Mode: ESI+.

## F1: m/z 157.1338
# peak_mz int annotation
1 83.0613 10
2 84.0817 13 C5H10N+ loss of C3H7NO
3 85.0768 7
4 86.0972 162 C5H12N+ loss of C3H5NO
5 87.0922 8
6 94.0659 6
7 96.0815 9
8 97.0767 12 C5H9N2+ loss of C3H8O
9 98.0607 7
10 98.0971 10
11 99.0812 7
12 100.1127 279 C6H14N+ loss of C2H3NO
13 101.0713 6
14 111.0920 10
15 112.0584 8
16 112.0762 28 C6H10NO+ loss of C2H7N
17 112.1125 10
18 113.1079 18 C6H13N2+ loss of C2H4O
19 114.0919 8
20 114.1282 183 C7H16N+ loss of HNCO
21 115.0872 6
22 122.0970 6
23 139.0690 68
24 139.0859 14
25 139.1232 72 C8H15N2+ loss of H2O
26 140.1075 58 C8H14NO+ loss of NH3
27 141.0480 14
28 157.1339 999 C8H17N2O+ (precursor)
Annotation: Ion C8H17N2O+, likely [M+H]+ of C8H16N2O; structure open. Estimated probability 0.73. RT = 0.3 min

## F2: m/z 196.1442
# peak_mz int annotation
1 82.0656 24 C5H8N+ loss of C5H10N2O
2 83.0610 20 C4H7N2+ loss of C6H11NO
3 85.0765 26 C4H9N2+ loss of C6H9NO
4 86.0971 19 C5H12N+ loss of C5H6N2O
5 96.0812 37 C6H10N+ loss of C4H8N2O
6 97.0766 45 C5H9N2+ loss of C5H9NO
7 98.0970 29 C6H12N+ loss of C4H6N2O
8 109.0768 58 C6H9N2+ loss of C4H9NO
9 111.0923 48 C6H11N2+ loss of C4H7NO
10 112.0876 55 C5H10N3+ loss of C5H8O
11 123.0919 56 C7H11N2+ loss of C3H7NO
12 124.0759 32 C7H10NO+ loss of C3H8N2
13 125.1077 75 C7H13N2+ loss of C3H5NO
14 126.1028 30 C6H12N3+ loss of C4H6O
15 136.0872 28 C7H10N3+ loss of C3H8O
16 137.0708 23 C7H9N2O+ loss of C3H9N
17 137.1076 130 C8H13N2+ loss of C2H5NO
18 138.1024 30 C7H12N3+ loss of C3H6O
19 151.0867 37 C8H11N2O+ loss of C2H7N
20 151.1235 83 C9H15N2+ loss of CH3NO
21 154.0976 31 C7H12N3O+ loss of C3H6
22 154.1335 22 C8H16N3+ loss of C2H2O
23 155.1179 33 C8H15N2O+ loss of C2H3N
24 169.1701 28
25 178.1342 79 C10H16N3+ loss of H2O
26 179.1178 127 C10H15N2O+ loss of NH3
27 179.1544 21
28 196.1446 999 C10H18N3O+ (precursor)
Annotation: Tentative composition C10H18N3O+. This ion alone may not settle the call. Estimated probability 0.60. RT = 0.3 min

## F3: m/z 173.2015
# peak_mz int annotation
1 100.0764 12
2 100.1127 999 C6H14N+ loss of C4H11N
3 101.0717 14
4 114.0922 15
5 128.1438 594 C8H18N+ loss of C2H7N
6 155.1180 43
7 173.2012 41 C10H25N2+ (precursor)
Annotation: Ion C10H25N2+, likely [M+H]+ of C10H24N2; structure open. Likely class: Organonitrogen compounds. Estimated probability 0.94. RT = 0.3 min.
Ranked candidates for C10H24N2 [M+H]+: 1-N,1-N,3-N-triethylbutane-1,3-diamine, CCNC(C)CCN(CC)CC (0.13); none of these (0.87)

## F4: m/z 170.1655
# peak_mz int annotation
1 83.0610 29 C4H7N2+ loss of C5H13N
2 84.0815 37 C5H10N+ loss of C4H10N2
3 85.0768 33 C4H9N2+ loss of C5H11N
4 86.0611 21
5 86.0973 22 C5H12N+ loss of C4H8N2
6 97.0767 69 C5H9N2+ loss of C4H11N
7 98.0721 20 C4H8N3+ loss of C5H12
8 98.0971 133 C6H12N+ loss of C3H8N2
9 99.0923 54 C5H11N2+ loss of C4H9N
10 111.0562 30
11 111.0922 151 C6H11N2+ loss of C3H9N
12 112.0762 48
13 113.0718 20
14 113.1079 28 C6H13N2+ loss of C3H7N
15 115.0877 19
16 124.0875 40
17 125.0715 29
18 125.1077 261 C7H13N2+ loss of C2H7N
19 127.0873 30
20 129.1031 21
21 139.0874 21
22 141.1031 21
23 142.1342 56 C7H16N3+ loss of C2H4
24 143.1187 23
25 152.1180 56
26 153.1028 109
27 153.1389 679 C9H17N2+ loss of NH3
28 170.1655 999 C9H20N3+ (precursor)
Annotation: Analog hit: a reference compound | CC=CC(=O)NCCCCCN | [M+H]+ | delta -0.9840 | +HN -O. Ion C9H20N3+, neutral C9H19N3. Likely change: O replaced by NH (such as acid to amide). The link is tentative. RT = 0.4 min

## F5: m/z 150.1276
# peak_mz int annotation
1 88.0763 5
2 91.0550 9 C7H7+ loss of C3H9N
3 105.0705 27 C8H9+ loss of C2H7N
4 106.0657 7 C7H8N+ loss of C3H8
5 107.0608 6
6 107.0735 26 C7H9N+•
7 108.0814 22 C7H10N+ loss of C3H6
8 109.0765 49
9 110.0606 17
10 110.0844 62
11 121.0890 5
12 122.0607 7
13 122.0968 104 C8H12N+ loss of C2H4
14 123.0919 10
15 132.1022 6
16 133.0763 62
17 135.1046 12 C9H13N+•
18 150.1279 999 C10H16N+ (precursor)
Annotation: Composition C10H16N+; not identified further. Estimated probability 0.98. RT = 0.7 min

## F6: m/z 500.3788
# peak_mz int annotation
1 85.0768 345
2 86.0720 194
3 86.0803 54
4 86.0974 24
5 89.8748 18
6 93.0703 20
7 97.0658 34
8 99.0813 49 C6H11O+
9 101.0610 21
10 101.0968 40
11 105.0705 51 C8H9+
12 115.0759 110 C6H11O2+
13 117.0915 999 C6H13O2+
14 119.0863 64 C9H11+
15 124.0874 26
16 135.0809 34
17 175.1331 446 C9H19O3+
18 211.9551 19
19 233.1745 160
20 251.1874 26
21 254.7951 23
22 291.2179 56
23 309.2270 28
24 474.0259 26
25 483.3530 72
Annotation: PPG (8), CC(O)COC(C)COC(C)COC(C)COC(C)COC(C)COC(C)COC(C)CO or a close isomer (C24H50O9, [M+NH4]+). Likely class: Organooxygen compounds. Estimated probability 0.91. RT = 0.8 min.
Ranked candidates for C24H50O9 [M+NH4]+: PPG (8), CC(O)COC(C)COC(C)COC(C)COC(C)COC(C)COC(C)COC(C)CO (0.37); OCCCOCCCOCCCOCCCOCCCOCCCOCCCOCCCO (0.05); CC(O)COC(C)COC(C)COC(C)COCC(C)OCC(C)OCC(C)OCC(C)O (0.04); none of these (0.54)

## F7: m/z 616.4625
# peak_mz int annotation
1 115.0757 260 C6H11O2+
2 117.0914 999 C6H13O2+
3 175.1333 447 C9H19O3+
4 233.1751 183 C12H25O4+
5 348.7733 59
Annotation: PPG (10), CC(O)COC(C)COC(C)COC(C)COC(C)COC(C)COC(C)COC(C)COC(C)COC(C)CO or a close isomer (C30H62O11, [M+NH4]+). Likely class: Organooxygen compounds. Estimated probability 0.93. RT = 0.8 min.
Ranked candidates for C30H62O11 [M+NH4]+: PPG (10), CC(O)COC(C)COC(C)COC(C)COC(C)COC(C)COC(C)COC(C)COC(C)COC(C)CO (0.24); CC(O)COC(C)COC(C)COC(C)COC(C)COCC(C)OCC(C)OCC(C)OCC(C)OCC(C)O (0.10); none of these (0.66)

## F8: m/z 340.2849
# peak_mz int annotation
1 79.0551 47 C6H7+
2 81.0342 60 C5H5O+
3 81.0706 82 C6H9+
4 91.0550 58 C7H7+
5 93.0706 88 C7H9+
6 95.0497 82 C6H7O+
7 95.0862 53 C7H11+
8 97.1019 34
9 105.0705 53 C8H9+
10 107.0861 84 C8H11+
11 109.1017 48 C8H13+
12 119.0862 33
13 121.1017 50 C9H13+
14 125.0963 39
15 133.1011 72 C10H13+
16 135.1174 37
17 147.1173 43 C11H15+ loss of C9H23NO3
18 149.1332 39
19 151.1120 198 C10H15O+ loss of C10H23NO2
20 161.1328 62 C12H17+ loss of C8H21NO3
21 165.1282 39
22 179.1436 77 C12H19O+ loss of C8H19NO2
23 231.2114 59 C17H27+ loss of C3H11NO3
24 241.1957 46 C18H25+ loss of C2H13NO3
25 249.2221 37
26 259.2063 38
27 277.2166 999 C18H29O2+ loss of C2H9NO
28 295.2279 63 C18H31O3+ loss of C2H7N
Annotation: Ion C20H38NO3+, likely [M+NH4]+ of C20H34O3; structure open. Estimated probability 0.93. RT = 0.9 min

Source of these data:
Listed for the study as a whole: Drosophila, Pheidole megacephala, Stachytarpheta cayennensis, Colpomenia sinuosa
Instrument: Q Exactive
Preparation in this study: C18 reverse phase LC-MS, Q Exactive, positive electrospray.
Latitude and longitude as deposited: 21.63 N, 158.04 W
Extract: methanol-water (7:3)
Method: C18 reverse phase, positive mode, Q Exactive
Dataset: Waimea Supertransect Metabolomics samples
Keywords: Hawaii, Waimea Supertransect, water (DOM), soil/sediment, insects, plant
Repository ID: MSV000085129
